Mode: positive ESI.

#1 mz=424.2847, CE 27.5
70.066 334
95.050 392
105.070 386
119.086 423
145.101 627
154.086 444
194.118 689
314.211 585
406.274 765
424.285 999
The ion is C27H38NO3+.

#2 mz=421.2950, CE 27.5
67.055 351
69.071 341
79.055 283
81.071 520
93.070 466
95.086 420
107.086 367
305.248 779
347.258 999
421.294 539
The ion is C25H41O5+.

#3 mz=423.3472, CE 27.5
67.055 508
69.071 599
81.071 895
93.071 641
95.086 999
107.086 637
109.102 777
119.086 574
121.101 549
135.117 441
The ion is C26H47O4+.

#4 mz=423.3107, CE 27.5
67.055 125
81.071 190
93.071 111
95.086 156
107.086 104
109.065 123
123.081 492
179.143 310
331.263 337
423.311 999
Likely formula C25H42O5 ([M+H]+, ion C25H43O5+).
Possible structures for C25H42O5 [M+H]+ (probability): CCCCCc1oc(C=CCCCCCCCCC(=O)OCC(O)CO)c(C)c1C (in silico), p=0.16 | other, p=0.84

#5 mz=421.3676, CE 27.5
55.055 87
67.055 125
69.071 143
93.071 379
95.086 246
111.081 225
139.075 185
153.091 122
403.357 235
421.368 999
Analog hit: tCFA15 | CC1=C(CCCCCCCCCCCCCCCO)C(C)(C)CCC1=O | [M+H]+ | delta +56.0262 | +C3H4O. That gives C27H48O3 ([M+H]+). The scaffold is a hypothesis.

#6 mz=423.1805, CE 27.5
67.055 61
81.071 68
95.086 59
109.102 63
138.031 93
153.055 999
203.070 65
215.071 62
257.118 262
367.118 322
Ion formula probably C25H27O6+.

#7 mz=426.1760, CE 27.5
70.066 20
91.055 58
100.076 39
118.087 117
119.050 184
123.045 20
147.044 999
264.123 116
The ion is C20H28NO9+.

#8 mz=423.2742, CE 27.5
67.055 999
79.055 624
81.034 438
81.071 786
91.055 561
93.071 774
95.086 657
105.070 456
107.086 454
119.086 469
The ion is C24H39O6+.

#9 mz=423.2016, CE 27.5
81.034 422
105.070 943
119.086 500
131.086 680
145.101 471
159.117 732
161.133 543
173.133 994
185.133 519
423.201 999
The ion is C22H31O8+.

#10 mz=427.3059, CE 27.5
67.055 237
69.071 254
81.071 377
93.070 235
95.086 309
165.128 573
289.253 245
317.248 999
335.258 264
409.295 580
Likely formula C24H42O6 ([M+H]+, ion C24H43O6+).

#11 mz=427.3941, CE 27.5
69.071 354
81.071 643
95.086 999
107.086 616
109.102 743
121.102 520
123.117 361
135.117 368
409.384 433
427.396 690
Likely formula C30H50O ([M+H]+, ion C30H51O+).
Possible structures for C30H50O [M+H]+ (probability): Friedelin, CC1C(=O)CCC2C1(C)CCC1C2(C)CCC2(C)C3CC(C)(C)CCC3(C)CCC12C, p=0.48 | Germanicol, CC1(C)C=C2C3CCC4C5(C)CCC(O)C(C)(C)C5CCC4(C)C3(C)CCC2(C)CC1, p=0.08 | CC1C(=O)CCC2C1(C)CCC1(C)C3(C)CCC4(C)CCC(C)(C)CC4C3CCC21C, p=0.05 | CC1CC(C)(C)CC2C1CCC1(C)C3CCC4(C)C(C)C(=O)CCC4C3(C)CCC21C, p=0.03 | other, p=0.36

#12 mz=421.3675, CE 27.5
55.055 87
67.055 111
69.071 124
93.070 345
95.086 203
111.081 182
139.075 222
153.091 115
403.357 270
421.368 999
The ion is C27H49O3+.

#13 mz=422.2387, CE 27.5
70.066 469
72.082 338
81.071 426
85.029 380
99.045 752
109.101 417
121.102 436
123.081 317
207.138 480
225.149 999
The ion is C19H36NO9+.

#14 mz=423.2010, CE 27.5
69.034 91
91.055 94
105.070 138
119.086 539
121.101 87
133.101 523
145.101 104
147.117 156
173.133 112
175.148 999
The ion is C22H31O8+.

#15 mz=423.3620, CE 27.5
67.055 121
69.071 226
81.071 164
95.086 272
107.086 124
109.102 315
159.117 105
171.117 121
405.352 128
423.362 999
The ion is C30H47O+.

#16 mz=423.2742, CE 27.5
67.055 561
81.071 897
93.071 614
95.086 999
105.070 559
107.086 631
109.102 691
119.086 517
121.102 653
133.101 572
The ion is C24H39O6+.

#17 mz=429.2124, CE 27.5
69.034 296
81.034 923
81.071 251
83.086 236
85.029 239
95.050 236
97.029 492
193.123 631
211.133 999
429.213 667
The ion is C21H33O9+.

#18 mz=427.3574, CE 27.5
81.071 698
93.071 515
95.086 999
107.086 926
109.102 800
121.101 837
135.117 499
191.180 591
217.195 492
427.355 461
Level 3: related to the [M+H]+ ion of 4,5,9,9,13,20,20-heptamethyl-24-oxahexacyclo[17.3.2.0<1,18>.0<4,17>.0<5,14>.0< 8,13>]tetracos-10-yl acetate, CC(=O)OC1CCC2(C)C(CCC3(C)C2CCC2C4C5OCC4(CCC5(C)C)CCC23C)C1(C)C, with -C3H6O (-58.0419 Da). So [M+H]+ of C29H46O2.

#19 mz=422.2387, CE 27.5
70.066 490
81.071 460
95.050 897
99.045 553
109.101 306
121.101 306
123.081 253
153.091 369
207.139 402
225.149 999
The ion is C19H36NO9+.

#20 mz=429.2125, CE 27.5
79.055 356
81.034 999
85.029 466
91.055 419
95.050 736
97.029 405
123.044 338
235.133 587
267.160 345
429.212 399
The ion is C21H33O9+.

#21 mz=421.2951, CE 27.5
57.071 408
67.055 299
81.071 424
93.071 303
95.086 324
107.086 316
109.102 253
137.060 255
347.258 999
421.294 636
The ion is C25H41O5+.

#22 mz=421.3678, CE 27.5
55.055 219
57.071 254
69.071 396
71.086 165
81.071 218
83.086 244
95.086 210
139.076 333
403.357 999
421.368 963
The ion is C27H49O3+.

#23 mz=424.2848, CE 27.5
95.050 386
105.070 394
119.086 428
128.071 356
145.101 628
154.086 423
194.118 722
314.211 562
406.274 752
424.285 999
The ion is C27H38NO3+.

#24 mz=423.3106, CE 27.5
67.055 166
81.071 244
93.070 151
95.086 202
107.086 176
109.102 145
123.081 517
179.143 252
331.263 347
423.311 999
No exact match. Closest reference: MG 18:3 ([M+H]+ 353.2686), shifted by +70.0419 (+C4H6O). So [M+H]+ of C25H42O5. The link is tentative.

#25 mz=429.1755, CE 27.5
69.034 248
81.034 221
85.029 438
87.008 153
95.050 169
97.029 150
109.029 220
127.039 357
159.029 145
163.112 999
Likely formula C20H28O10 ([M+H]+, ion C20H29O10+).

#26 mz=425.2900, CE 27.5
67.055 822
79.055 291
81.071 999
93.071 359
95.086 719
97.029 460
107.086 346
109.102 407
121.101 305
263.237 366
The ion is C24H41O6+.

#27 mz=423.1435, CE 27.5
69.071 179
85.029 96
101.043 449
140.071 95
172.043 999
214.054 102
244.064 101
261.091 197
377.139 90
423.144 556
Likely formula C16H26N2O9S ([M+H]+, ion C16H27N2O9S+).

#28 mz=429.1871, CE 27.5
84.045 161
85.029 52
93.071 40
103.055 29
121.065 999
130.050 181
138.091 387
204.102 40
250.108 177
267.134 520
Likely formula C19H28N2O9 ([M+H]+, ion C19H29N2O9+).
Possible structures for C19H28N2O9 [M+H]+ (probability): NC(CCC(=O)NCCc1ccc(OC2OC(CO)C(O)C(O)C2O)cc1)C(=O)O (in silico), p=0.18 | NC(=O)CCC(NCCc1ccc(OC2OC(CO)C(O)C(O)C2O)cc1)C(=O)O (in silico), p=0.04 | other, p=0.78

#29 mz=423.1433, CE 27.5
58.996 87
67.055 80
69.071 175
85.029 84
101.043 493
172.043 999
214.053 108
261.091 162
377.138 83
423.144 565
Likely formula C16H26N2O9S ([M+H]+, ion C16H27N2O9S+).

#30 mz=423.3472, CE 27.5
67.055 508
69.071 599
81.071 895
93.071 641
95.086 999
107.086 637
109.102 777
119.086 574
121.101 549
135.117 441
The ion is C26H47O4+.

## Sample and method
Source given for the study: Pterocarpus macrocarpus
Acquired on: Q Exactive
Title: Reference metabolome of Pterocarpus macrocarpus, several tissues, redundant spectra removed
